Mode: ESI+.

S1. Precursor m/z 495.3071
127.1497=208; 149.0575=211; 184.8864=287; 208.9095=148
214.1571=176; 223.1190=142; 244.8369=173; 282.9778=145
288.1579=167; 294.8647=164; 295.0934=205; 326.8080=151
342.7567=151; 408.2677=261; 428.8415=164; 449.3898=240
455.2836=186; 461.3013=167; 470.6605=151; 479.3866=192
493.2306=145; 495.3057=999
Unassigned. Retention time: 8.8 min.

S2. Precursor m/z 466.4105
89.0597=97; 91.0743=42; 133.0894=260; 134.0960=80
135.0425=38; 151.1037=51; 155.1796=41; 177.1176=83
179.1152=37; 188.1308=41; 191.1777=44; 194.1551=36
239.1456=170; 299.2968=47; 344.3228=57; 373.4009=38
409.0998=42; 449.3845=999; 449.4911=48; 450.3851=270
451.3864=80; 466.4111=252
Main product ions: 449.3845 C25H53O6+, 191.1777 C14H23+. Ion formula C25H56NO6+; adduct and structure open. Class: Organooxygen compounds. Retention time: 7.9 min.

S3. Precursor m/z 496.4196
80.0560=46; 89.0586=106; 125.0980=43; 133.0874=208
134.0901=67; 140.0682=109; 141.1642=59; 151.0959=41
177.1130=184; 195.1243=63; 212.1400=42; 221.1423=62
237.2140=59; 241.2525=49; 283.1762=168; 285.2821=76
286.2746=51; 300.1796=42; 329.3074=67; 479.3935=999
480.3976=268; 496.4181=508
Ion formula C26H58NO7+; adduct and structure open. Class: Organooxygen compounds. Retention time: 7.6 min.

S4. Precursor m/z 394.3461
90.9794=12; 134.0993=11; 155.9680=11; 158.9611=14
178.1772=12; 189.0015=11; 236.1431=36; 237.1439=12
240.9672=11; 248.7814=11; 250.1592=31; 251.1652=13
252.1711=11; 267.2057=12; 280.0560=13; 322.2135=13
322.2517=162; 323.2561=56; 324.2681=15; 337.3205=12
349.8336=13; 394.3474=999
Fragments: 324.2681 C23H34N+, 322.2517 C23H32N+. C28H44N+; most likely C28H43N as [M+H]+. No structure assigned. Class: Benzene and substituted derivatives. Retention time: 9.4 min.
Chance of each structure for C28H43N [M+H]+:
  DODPA, CC(C)(C)CC(C)(C)c1ccc(Nc2ccc(C(C)(C)CC(C)(C)C)cc2)cc1, p=43%
  other, p=57%

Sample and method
Organism: Homo sapiens
Mass spectrometer: maXis
Clinical group: healthy
Material: skin swab, Face
Treatment: common beauty products applied
Method: C18 positive ESI, maXis Q-TOF
Time: week 5.5
Project: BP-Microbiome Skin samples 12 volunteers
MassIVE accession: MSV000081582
